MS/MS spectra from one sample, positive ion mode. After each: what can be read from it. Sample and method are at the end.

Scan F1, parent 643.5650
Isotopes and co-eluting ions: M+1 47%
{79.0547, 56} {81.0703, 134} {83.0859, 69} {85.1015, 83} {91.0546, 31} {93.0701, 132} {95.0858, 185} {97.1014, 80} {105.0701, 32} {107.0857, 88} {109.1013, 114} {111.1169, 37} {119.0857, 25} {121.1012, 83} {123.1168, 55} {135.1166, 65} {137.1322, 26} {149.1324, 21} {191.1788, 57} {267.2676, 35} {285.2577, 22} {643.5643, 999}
The ion is C42H75O4+. (p = 0.92). Retention 723 s. Collision energy 25.
Annotated peaks: m/z 79.0547 C6H7+ | m/z 81.0703 C6H9+ | m/z 83.0859 C6H11+ | m/z 85.1015 C6H13+ | m/z 91.0546 C7H7+ | m/z 93.0701 C7H9+ | m/z 95.0858 C7H11+ | m/z 97.1014 C7H13+ | m/z 105.0701 C8H9+ | m/z 107.0857 C8H11+ | m/z 109.1013 C8H13+ | m/z 111.1169 C8H15+ | m/z 119.0857 C9H11+ | m/z 121.1012 C9H13+ | m/z 123.1168 C9H15+ | m/z 135.1166 C10H15+ | m/z 137.1322 C10H17+ | m/z 149.1324 C11H17+ | m/z 191.1788 C14H23+ | m/z 267.2676 C18H35O+ | m/z 285.2577 C21H33+ | m/z 643.5643 C42H75O4+ precursor

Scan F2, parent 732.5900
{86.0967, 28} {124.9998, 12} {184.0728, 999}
Likely formula C41H82NO7P ([M+H]+, ion C41H83NO7P+). Class: Glycerophospholipids. (p = 0.99). Retention 724 s. Collision energy 25.
Annotated peaks: m/z 184.0728 C5H15NO4P+

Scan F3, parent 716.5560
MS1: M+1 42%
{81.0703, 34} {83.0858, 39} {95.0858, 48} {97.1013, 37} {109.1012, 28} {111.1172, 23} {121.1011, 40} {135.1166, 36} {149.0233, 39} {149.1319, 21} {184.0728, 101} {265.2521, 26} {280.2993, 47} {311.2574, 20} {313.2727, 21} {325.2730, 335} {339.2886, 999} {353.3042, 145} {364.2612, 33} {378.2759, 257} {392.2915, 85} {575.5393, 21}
Likely formula C40H78NO7P ([M+H]+, ion C40H79NO7P+). (p = 0.97). Retention 725 s. Collision energy 25.
Annotated peaks: m/z 95.0858 C7H11+ | m/z 121.1011 C9H13+ | m/z 184.0728 C5H15NO4P+ | m/z 280.2993 C19H38N+ | m/z 325.2730 C20H37O3+ | m/z 339.2886 C21H39O3+ | m/z 353.3042 C22H41O3+ | m/z 378.2759 C19H41NO4P+ | m/z 392.2915 C20H43NO4P+

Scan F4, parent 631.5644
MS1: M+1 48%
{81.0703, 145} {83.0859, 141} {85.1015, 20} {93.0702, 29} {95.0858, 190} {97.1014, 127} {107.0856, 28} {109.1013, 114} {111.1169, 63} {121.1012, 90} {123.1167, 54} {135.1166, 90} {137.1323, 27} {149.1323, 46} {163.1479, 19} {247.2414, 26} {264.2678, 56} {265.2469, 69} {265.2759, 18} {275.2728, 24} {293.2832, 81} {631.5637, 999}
The ion is C41H75O4+. (p = 0.95). Retention 725 s. Collision energy 25.
Annotated peaks: m/z 81.0703 C6H9+ | m/z 83.0859 C6H11+ | m/z 85.1015 C6H13+ | m/z 93.0702 C7H9+ | m/z 95.0858 C7H11+ | m/z 97.1014 C7H13+ | m/z 107.0856 C8H11+ | m/z 109.1013 C8H13+ | m/z 111.1169 C8H15+ | m/z 121.1012 C9H13+ | m/z 123.1167 C9H15+ | m/z 135.1166 C10H15+ | m/z 137.1323 C10H17+ | m/z 149.1323 C11H17+ | m/z 163.1479 C12H19+ | m/z 247.2414 C18H31+ | m/z 275.2728 C20H35+ | m/z 293.2832 C20H37O+ | m/z 631.5637 C41H75O4+ precursor

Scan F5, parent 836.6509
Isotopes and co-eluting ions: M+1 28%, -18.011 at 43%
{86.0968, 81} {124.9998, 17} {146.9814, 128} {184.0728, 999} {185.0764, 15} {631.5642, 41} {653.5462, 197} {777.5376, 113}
Not annotated. Retention 725 s. Collision energy 25.

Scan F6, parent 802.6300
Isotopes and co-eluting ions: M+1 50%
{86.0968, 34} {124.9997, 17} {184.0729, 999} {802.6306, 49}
[M+H]+ of PC 37:1, C45H88NO8P. (p = 1.00). Retention 726 s. Collision energy 25.
Annotated peaks: m/z 184.0729 C5H15NO4P+ | m/z 802.6306 C45H89NO8P+ precursor

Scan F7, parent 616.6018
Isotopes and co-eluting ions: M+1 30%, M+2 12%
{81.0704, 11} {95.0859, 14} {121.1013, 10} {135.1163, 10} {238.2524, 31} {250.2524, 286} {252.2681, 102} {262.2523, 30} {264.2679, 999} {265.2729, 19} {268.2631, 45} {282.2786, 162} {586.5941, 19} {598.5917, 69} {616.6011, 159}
The ion is C41H78NO2+. (p = 0.99). Retention 727 s. Collision energy 25.
Annotated peaks: m/z 250.2524 C17H32N+ | m/z 252.2681 C17H34N+ | m/z 264.2679 C18H34N+ | m/z 268.2631 C17H34NO+ | m/z 282.2786 C18H36NO+ | m/z 598.5917 C41H76NO+ (loss of H2O) | m/z 616.6011 C41H78NO2+ precursor

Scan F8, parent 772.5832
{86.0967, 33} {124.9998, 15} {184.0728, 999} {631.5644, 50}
The ion is C43H83NO8P+. Class: Glycerophospholipids. (p = 1.00). Retention 727 s. Collision energy 25.
Annotated peaks: m/z 184.0728 C5H15NO4P+

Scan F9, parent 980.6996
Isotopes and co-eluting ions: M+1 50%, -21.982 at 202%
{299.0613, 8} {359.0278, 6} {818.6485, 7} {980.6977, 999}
[M+Na]+ of Hex2Cer 41:2;O2, C53H99NO13. Another ion of the same compound would help confirm this. (p = 0.92). Retention 728 s. Collision energy 25.
Annotated peaks: m/z 299.0613 C9H15O11+ | m/z 818.6485 C47H89NNaO8+ | m/z 980.6977 C53H99NNaO13+ precursor

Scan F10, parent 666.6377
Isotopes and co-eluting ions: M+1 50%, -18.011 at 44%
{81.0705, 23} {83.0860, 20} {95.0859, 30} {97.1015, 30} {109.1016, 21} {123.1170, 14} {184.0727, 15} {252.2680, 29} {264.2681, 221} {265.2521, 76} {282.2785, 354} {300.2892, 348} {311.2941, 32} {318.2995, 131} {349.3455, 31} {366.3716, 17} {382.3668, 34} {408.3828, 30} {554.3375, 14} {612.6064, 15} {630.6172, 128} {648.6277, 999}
The ion is C42H84NO4+. (p = 1.00). Retention 729 s. Collision energy 25.
Annotated peaks: m/z 264.2681 C18H34N+ | m/z 265.2521 C18H33O+ | m/z 282.2785 C18H36NO+ | m/z 300.2892 C18H38NO2+ | m/z 318.2995 C18H40NO3+ | m/z 630.6172 C42H80NO2+ (loss of 2 H2O) | m/z 648.6277 C42H82NO3+ (loss of H2O)

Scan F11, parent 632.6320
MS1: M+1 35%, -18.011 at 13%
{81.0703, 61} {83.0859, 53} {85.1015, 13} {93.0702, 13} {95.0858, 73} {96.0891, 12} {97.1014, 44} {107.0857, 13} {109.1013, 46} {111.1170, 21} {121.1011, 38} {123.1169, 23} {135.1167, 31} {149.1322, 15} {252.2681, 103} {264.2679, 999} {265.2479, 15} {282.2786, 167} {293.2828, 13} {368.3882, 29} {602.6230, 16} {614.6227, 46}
The ion is C42H82NO2+. (p = 1.00). Retention 729 s. Collision energy 25.
Annotated peaks: m/z 81.0703 C6H9+ | m/z 83.0859 C6H11+ | m/z 95.0858 C7H11+ | m/z 97.1014 C7H13+ | m/z 109.1013 C8H13+ | m/z 252.2681 C17H34N+ | m/z 264.2679 C18H34N+ | m/z 282.2786 C18H36NO+ | m/z 614.6227 C42H80NO+ (loss of H2O)

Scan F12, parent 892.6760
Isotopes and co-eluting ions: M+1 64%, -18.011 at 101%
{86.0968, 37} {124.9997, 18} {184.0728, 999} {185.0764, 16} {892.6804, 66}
[M+H]+ of PC 44:5, C52H94NO8P. (p = 0.94). Retention 730 s. Collision energy 25.
Annotated peaks: m/z 184.0728 C5H15NO4P+ | m/z 892.6804 C52H95NO8P+ precursor

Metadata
Sample origin: Homo sapiens
Instrument: ABI Sciex 6600 TripleTOF
This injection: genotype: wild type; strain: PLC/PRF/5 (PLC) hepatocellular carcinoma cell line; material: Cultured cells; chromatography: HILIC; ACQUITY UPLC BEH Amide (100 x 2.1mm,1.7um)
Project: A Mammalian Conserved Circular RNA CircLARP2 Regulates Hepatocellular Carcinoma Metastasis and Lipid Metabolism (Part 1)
